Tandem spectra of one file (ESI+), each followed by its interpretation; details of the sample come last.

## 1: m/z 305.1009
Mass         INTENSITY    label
83.050       100          C5H7O+
137.059      75           C8H9O2+
287.090      63           C16H15O5+ (H2O lost)
177.054      63           C10H9O3+
217.085      57           C13H13O3+ (C3H4O3 lost)
203.069      35
145.028      28           C9H5O2+
259.096      24           C15H15O4+ (CH2O2 lost)
185.059      18           C12H9O2+
207.064      17           C11H11O4+ (C5H6O2 lost)
Annotation: Composition C16H17O6+; not identified further. (p = 0.97). Retention time: 76 s.

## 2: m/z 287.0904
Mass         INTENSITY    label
287.090      100          C16H15O5+ (precursor)
269.080      44           C16H13O4+ (H2O lost)
183.080      43           C13H11O+
243.101      42           C15H15O3+ (CO2 lost)
155.085      32           C12H11+
241.084      30
99.044       25           C5H7O2+
97.028       19           C5H5O2+
205.049      18           C11H9O4+ (C5H6O lost)
211.074      18
Annotation: Tentative composition C16H15O5+. (p = 0.54). Retention time: 76 s.

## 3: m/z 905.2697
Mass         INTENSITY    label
147.044      100          C9H7O2+
121.028      99           C7H5O2+
271.060      31           C15H11O5+
289.070      28           C15H13O6+
293.101      23           C15H17O6+
83.050       10           C5H7O+
119.049      6            C8H7O+
313.070      6            C17H13O6+
69.034       6            C4H5O+
111.044      5            C6H7O2+
Annotation: C42H49O22+; most likely C42H48O22 as [M+H]+. No structure assigned. (p = 0.94). Retention time: 87 s.

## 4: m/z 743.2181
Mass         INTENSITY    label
147.044      100          C9H7O2+
121.028      55           C7H5O2+
293.102      22           C15H17O6+
271.059      14           C15H11O5+
289.070      14           C15H13O6+
83.050       10           C5H7O+
69.034       5            C4H5O+
111.044      5            C6H7O2+
119.049      5            C8H7O+
Annotation: C36H39O17+; most likely C36H38O17 as [M+H]+. No structure assigned. (p = 0.84). Retention time: 88 s.

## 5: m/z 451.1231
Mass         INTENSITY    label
121.028      100          C7H5O2+
289.070      20           C15H13O6+
153.054      14           C8H9O3+
289.106      7            C16H17O5+
85.029       5            C4H5O2+
149.059      5            C9H9O2+
451.120      5            C21H23O11+ (precursor)
Annotation: C21H23O11+; most likely C21H22O11 as [M+H]+. No structure assigned. (p = 0.93). Retention time: 88 s.

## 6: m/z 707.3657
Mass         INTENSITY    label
222.113      100          C12H16NO3+
707.366      87           C38H51N4O9+ (precursor)
177.055      69           C10H9O3+
293.186      59           C16H25N2O3+
145.029      42           C9H5O2+
165.055      13           C9H9O3+
123.044      11           C7H7O2+
221.129      10           C12H17N2O2+
117.034      9            C8H5O+
588.744      6
Annotation: C38H51N4O9+; most likely C38H50N4O9 as [M+H]+. No structure assigned. (p = 0.98). Retention time: 96 s.
Candidates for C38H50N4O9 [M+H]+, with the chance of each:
- 8% COc1cc(C=CC(=O)N(CCCCNCCCNC(=O)CCc2ccc(O)c(O)c2)CCCNC(=O)CCc2ccc(O)c(O)c2)ccc1O (in silico)
- 5% COc1cc(C=CC(=O)NCCCN(CCCCNCCCNC(=O)CCc2ccc(O)c(O)c2)C(=O)CCc2ccc(O)c(O)c2)ccc1O (in silico)
- 87% not listed

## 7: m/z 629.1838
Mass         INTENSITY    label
629.184      100          C29H34NaO14+ (precursor)
337.088      15
365.084      11           C15H18NaO9+
177.055      8            C10H9O3+
57.052       4
52.061       3
Annotation: Composition C29H34NaO14+; not identified further. (p = 0.95). Retention time: 98 s.

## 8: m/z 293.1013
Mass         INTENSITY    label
147.044      100          C9H7O2+
119.049      10           C8H7O+
69.034       6            C4H5O+
111.044      5            C6H7O2+
83.050       4            C5H7O+
Annotation: Composition C15H17O6+; not identified further. Class: Cinnamic acids and derivatives. (p = 0.99). Retention time: 103 s.

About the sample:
Organism or sample type: Solanum tuberosum
Instrument: Orbitrap
Study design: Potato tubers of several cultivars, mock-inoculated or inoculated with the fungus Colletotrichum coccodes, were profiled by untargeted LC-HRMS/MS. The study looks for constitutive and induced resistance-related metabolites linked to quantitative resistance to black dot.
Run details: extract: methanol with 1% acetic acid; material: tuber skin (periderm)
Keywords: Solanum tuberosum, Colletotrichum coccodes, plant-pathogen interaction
